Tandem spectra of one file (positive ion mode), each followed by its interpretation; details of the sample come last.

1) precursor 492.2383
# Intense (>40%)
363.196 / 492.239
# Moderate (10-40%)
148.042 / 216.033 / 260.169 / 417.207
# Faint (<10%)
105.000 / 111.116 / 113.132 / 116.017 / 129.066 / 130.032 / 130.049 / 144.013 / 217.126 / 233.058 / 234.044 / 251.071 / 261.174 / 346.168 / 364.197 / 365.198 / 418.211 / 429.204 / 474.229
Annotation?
C21H38N3O8S+; most likely C21H37N3O8S as [M+H]+. No structure assigned. Class: Carboxylic acids and derivatives. Retention time: 5.9 min.
Peaks:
  492.239 C21H38N3O8S+ precursor
  417.207 C19H33N2O6S+ (C2H5NO2 lost)
  363.196 C16H31N2O5S+ (C5H7NO3 lost)
  346.168 C16H28NO5S+ (C5H10N2O3 lost)
  260.169 C13H26NO2S+
  234.044 C8H12NO5S+
  216.033 C8H10NO4S+
  148.042 C5H10NO2S+
  144.013 CH6NO7+
  130.032 C5H8NOS+
  113.132 C8H17+
  105.000 C3H5O2S+

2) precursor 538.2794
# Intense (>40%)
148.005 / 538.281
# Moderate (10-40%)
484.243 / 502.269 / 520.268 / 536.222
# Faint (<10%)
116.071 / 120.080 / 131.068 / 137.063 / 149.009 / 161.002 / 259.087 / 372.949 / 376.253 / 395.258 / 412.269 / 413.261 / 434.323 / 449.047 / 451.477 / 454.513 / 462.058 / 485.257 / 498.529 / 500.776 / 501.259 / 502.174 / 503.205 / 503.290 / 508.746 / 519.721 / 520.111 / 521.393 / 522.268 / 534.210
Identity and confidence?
Composition C26H45NNaO7S+; not identified further. Class: Steroids and steroid derivatives. Retention time: 5.2 min.
Peaks:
  538.281 C26H45NNaO7S+ precursor
  520.268 C26H43NNaO6S+ (H2O lost)
  376.253 C19H38NO4S+ (C7H7NaO3 lost)
  161.002 C7H6NaOS+
  137.063 C5H13O2S+
  116.071 C5H10NO2+

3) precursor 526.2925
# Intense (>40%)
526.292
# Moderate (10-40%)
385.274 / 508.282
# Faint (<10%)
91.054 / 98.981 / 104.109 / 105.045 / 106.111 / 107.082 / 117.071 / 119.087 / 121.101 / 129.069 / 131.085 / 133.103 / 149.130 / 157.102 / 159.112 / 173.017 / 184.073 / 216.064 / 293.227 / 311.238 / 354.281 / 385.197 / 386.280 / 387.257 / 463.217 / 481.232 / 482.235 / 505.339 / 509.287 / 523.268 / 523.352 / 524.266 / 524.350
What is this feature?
Composition C27H45NO7P+; not identified further. Class: Glycerophospholipids. Retention time: 8.0 min.
Peaks:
  526.292 C27H45NO7P+ precursor
  508.282 C27H43NO6P+ (H2O lost)
  481.232 C25H38O7P+ (C2H7N lost)
  385.274 C25H37O3+ (C2H8NO4P lost)
  354.281 C24H36NO+ (C3H9O6P lost)
  311.238 C22H31O+
  293.227 C22H29+
  184.073 C5H15NO4P+
  157.102 C12H13+
  131.085 C10H11+
  129.069 C10H9+
  121.101 C9H13+
  119.087 C9H11+
  91.054 C7H7+

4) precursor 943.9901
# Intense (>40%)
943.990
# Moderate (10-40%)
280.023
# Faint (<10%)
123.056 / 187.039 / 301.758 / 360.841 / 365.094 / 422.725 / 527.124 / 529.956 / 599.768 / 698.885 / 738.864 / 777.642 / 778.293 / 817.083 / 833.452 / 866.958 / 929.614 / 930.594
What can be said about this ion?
Unknown. Retention time: 1.2 min.

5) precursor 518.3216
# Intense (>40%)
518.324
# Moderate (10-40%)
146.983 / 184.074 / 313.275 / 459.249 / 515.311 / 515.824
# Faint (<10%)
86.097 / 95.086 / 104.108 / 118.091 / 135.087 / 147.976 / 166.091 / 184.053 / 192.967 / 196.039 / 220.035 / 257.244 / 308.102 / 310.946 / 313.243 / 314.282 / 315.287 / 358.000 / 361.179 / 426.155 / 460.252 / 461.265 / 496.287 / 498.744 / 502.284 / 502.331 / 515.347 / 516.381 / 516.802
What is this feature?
Composition C24H50NNaO7P+; not identified further. Class: Glycerophospholipids. Retention time: 8.2 min.
Peaks:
  518.324 C24H50NNaO7P+ precursor
  461.265 C21H43NaO7P+ (C3H7N lost)
  459.249 C21H41NaO7P+ (C3H9N lost)
  315.287 C19H39O3+
  313.275 C19H37O3+
  220.035 C5H12NNaO5P+
  147.976 CH4NNaO4P+
  146.983 C2H5NaO4P+
  104.108 C5H14NO+
  95.086 C7H11+
  86.097 C5H12N+

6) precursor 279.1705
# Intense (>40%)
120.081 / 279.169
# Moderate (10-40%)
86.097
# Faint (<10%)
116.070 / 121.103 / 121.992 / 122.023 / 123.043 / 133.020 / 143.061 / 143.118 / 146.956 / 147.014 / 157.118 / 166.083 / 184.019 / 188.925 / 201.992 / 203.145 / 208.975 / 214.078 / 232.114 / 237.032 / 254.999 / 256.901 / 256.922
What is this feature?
C15H23N2O3+; most likely C15H22N2O3 as [M+H]+. No structure assigned. Class: Carboxylic acids and derivatives. Retention time: 4.0 min.
Peaks:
  279.169 C15H23N2O3+ precursor
  143.061 C9H7N2+ (C6H16O3 lost)
  123.043 C7H7O2+ (C8H16N2O lost)
  122.023 C6H4NO2+ (C9H19NO lost)
  120.081 C8H10N+ (C7H13NO3 lost)
  116.070 C5H10NO2+ (C10H13NO lost)
  86.097 C5H12N+ (C10H11NO3 lost)

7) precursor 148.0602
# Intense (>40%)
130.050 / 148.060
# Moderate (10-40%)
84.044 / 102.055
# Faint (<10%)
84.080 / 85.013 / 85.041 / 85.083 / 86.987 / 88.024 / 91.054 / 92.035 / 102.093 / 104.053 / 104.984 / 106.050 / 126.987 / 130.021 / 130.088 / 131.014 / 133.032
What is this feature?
C5H9NO4, seen as [M+H]+; assigned to glutamic acid, NC(CCC(=O)O)C(=O)O. Class: Carboxylic acids and derivatives. Retention time: 0.4 min.
Chance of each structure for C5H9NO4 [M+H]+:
  glutamic acid, NC(CCC(=O)O)C(=O)O 93%
  something else 7%
Peaks:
  148.060 C5H10NO4+ precursor
  130.050 C5H8NO3+ (H2O lost)
  102.055 C4H8NO2+ (CH2O2 lost)
  84.044 C4H6NO+ (CH2O2 + H2O lost)

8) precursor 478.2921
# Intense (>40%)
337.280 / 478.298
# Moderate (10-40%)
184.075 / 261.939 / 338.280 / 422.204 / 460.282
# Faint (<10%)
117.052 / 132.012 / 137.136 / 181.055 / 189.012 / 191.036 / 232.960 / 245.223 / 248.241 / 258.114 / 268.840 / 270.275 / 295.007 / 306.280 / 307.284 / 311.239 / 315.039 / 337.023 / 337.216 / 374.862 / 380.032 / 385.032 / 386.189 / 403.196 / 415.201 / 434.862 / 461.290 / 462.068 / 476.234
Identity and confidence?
Precursor ion composition C23H45NO7P+; no structure assigned. Retention time: 8.0 min.
Peaks:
  478.298 C23H45NO7P+ precursor
  460.282 C23H43NO6P+ (H2O lost)
  338.280 C17H41NO3P+ (C6H4O4 lost)
  337.216 C16H34O5P+ (C7H11NO2 lost)
  311.239 C22H31O+ (CH14NO6P lost)
  306.280 C20H36NO+ (C3H9O6P lost)
  258.114 C15H16NO3+

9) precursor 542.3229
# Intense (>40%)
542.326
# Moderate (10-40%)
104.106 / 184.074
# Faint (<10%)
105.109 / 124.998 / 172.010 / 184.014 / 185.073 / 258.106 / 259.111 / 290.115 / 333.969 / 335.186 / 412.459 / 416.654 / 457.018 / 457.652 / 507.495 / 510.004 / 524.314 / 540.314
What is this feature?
Level 3: LPC 20:5 | C28H48NO7P | [M+H]+. Retention time: 7.7 min.
Peaks:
  542.326 C28H49NO7P+ precursor
  524.314 C28H47NO6P+ (H2O lost)
  184.074 C5H15NO4P+
  104.106 C5H14NO+

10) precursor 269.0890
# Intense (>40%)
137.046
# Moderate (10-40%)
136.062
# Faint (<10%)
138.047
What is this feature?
C10H12N4O5, seen as [M+H]+; assigned to Inosine, O=c1nc[nH]c2c1ncn2C1OC(CO)C(O)C1O. Class: Purine nucleosides. Retention time: 0.6 min.
Chance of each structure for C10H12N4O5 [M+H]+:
  Inosine, O=c1nc[nH]c2c1ncn2C1OC(CO)C(O)C1O 91%
  something else 9%
Peaks:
  137.046 C5H5N4O+ (C5H8O4 lost)

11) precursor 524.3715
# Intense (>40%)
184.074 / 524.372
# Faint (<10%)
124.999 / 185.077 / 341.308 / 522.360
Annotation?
Composition C26H55NO7P+; not identified further. Class: Glycerophospholipids. Retention time: 8.9 min.
Peaks:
  524.372 C26H55NO7P+ precursor
  124.999 C2H6O4P+

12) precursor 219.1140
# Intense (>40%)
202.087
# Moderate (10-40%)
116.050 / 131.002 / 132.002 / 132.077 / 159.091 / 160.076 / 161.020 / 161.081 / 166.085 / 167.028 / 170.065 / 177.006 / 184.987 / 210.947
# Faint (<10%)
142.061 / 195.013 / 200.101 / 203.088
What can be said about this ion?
C12H15N2O2+; most likely C12H14N2O2 as [M+H]+. No structure assigned. Retention time: 3.8 min.
Chance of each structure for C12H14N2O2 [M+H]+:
  2-(1H-indol-3-ylmethylamino)propanoic acid, CC(NCc1c[nH]c2ccccc12)C(=O)O 25%
  something else 75%
Peaks:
  202.087 C12H12NO2+ (NH3 lost)
  166.085 C9H12NO2+ (C3H3N lost)
  160.076 C10H10NO+ (C2H5NO lost)
  159.091 C10H11N2+ (C2H4O2 lost)
  116.050 C8H6N+ (C4H9NO2 lost)

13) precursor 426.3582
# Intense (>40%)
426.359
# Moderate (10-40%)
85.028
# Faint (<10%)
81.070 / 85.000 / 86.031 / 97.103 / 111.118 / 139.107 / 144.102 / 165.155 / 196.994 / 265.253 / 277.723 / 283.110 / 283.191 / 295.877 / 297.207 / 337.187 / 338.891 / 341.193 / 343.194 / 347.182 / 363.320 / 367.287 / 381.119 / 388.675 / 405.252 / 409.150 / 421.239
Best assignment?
acylcarnitine; CAR 18:1; C25H47NO4; [M+H]+. Retention time: 8.9 min.
Peaks:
  426.359 C25H48NO4+ precursor
  367.287 C22H39O4+ (C3H9N lost)
  297.207 C17H29O4+ (C8H19N lost)
  283.191 C16H27O4+ (C9H21N lost)
  265.253 C18H33O+ (C7H15NO3 lost)
  144.102 C7H14NO2+
  85.028 C4H5O2+
  81.070 C6H9+

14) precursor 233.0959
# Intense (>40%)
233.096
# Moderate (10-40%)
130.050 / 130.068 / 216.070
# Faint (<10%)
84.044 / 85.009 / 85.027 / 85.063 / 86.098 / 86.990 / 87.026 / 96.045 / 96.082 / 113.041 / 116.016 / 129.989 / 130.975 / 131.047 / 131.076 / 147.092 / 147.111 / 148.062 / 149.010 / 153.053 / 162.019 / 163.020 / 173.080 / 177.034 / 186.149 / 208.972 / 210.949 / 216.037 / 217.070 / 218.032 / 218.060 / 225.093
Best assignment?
C9H17N2O3S+; most likely C9H16N2O3S as [M+H]+. No structure assigned. Class: Carboxylic acids and derivatives. Retention time: 3.2 min.
Chance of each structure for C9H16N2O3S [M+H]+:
  C=CCCSCC(N)C(=O)NCC(=O)O (in silico) 6%
  CC1(C)CSCC(C(=O)NCC(=O)O)N1 (in silico) 4%
  something else 90%
Peaks:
  233.096 C9H17N2O3S+ precursor
  216.070 C9H14NO3S+ (NH3 lost)
  177.034 C5H9N2O3S+ (C4H8 lost)
  153.053 C8H9O3+ (CH8N2S lost)
  147.092 C9H11N2+ (H6O3S lost)
  130.068 C6H12NS+ (C3H5NO3 lost)
  130.050 C5H8NO3+ (C4H9NS lost)
  116.016 C4H6NOS+ (C5H11NO2 lost)
  113.041 C6H9S+ (C3H8N2O3 lost)
  96.082 C6H10N+ (C3H7NO3S lost)
  96.045 C5H6NO+ (C4H11NO2S lost)
  87.026 C4H7S+ (C5H10N2O3 lost)
  86.990 C3H3OS+ (C6H14N2O2 lost)
  86.098 C5H12N+ (C4H5NO3S lost)
  85.027 C4H5O2+ (C5H12N2OS lost)
  84.044 C4H6NO+ (C5H11NO2S lost)

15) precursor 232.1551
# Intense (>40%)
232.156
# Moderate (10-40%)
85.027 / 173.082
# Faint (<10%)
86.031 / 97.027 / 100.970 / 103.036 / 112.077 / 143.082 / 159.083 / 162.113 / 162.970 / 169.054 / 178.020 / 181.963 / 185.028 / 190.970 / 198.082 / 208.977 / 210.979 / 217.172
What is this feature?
Composition C11H22NO4+; not identified further. Retention time: 0.4 min.
Peaks:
  232.156 C11H22NO4+ precursor
  173.082 C8H13O4+ (C3H9N lost)
  162.113 C7H16NO3+ (C4H6O lost)
  112.077 C6H10NO+ (C5H12O3 lost)
  97.027 C5H5O2+ (C6H17NO2 lost)
  85.027 C4H5O2+ (C7H17NO2 lost)

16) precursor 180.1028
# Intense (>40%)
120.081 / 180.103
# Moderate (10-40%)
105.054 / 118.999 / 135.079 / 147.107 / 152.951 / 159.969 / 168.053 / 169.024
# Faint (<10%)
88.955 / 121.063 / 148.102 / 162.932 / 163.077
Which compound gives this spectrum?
C10H14NO2+; most likely C10H13NO2 as [M+H]+. No structure assigned. Retention time: 3.3 min.
Chance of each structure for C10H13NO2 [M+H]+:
  Methyl l-phenylalaninate, COC(=O)C(N)Cc1ccccc1 39%
  something else 61%
Peaks:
  180.103 C10H14NO2+ precursor
  135.079 C9H11O+ (CH3NO lost)
  120.081 C8H10N+ (C2H4O2 lost)

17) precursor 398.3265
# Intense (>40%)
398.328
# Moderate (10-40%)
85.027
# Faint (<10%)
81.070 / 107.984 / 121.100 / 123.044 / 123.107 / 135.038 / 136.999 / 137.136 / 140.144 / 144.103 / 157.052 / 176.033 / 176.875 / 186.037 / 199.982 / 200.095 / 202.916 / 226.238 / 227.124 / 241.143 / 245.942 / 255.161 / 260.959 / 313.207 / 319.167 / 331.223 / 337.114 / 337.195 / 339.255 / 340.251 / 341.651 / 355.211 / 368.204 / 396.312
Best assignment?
Fragments are those of a acylcarnitine. Mass fits CAR 16:1, C23H43NO4, as [M+H]+. Retention time: 8.1 min.
Peaks:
  398.328 C23H44NO4+ precursor
  340.251 C19H34NO4+ (C4H10 lost)
  339.255 C20H35O4+ (C3H9N lost)
  241.143 C13H21O4+ (C10H23N lost)
  144.103 C7H14NO2+
  123.044 C7H7O2+
  121.100 C9H13+
  85.027 C4H5O2+

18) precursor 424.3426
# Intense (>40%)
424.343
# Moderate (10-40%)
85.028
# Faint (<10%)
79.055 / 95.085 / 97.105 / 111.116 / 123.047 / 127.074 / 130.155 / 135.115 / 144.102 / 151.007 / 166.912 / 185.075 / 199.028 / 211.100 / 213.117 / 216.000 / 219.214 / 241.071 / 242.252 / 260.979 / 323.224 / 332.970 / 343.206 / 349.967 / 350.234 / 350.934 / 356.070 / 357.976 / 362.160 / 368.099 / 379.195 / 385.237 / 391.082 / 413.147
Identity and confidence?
Composition C25H46NO4+; not identified further. Class: Fatty Acyls. Retention time: 8.4 min.
Peaks:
  424.343 C25H46NO4+ precursor
  323.224 C19H31O4+ (C6H15N lost)
  144.102 C7H14NO2+
  127.074 C7H11O2+
  111.116 C8H15+
  95.085 C7H11+
  85.028 C4H5O2+
  79.055 C6H7+

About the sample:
Sample origin: Mus musculus
MS platform: Bruker impact HD (Q-TOF)
Preparation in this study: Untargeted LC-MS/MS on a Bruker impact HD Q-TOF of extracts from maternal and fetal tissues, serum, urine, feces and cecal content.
Material: fetal liver
Time: embryonic day 17.5
Title: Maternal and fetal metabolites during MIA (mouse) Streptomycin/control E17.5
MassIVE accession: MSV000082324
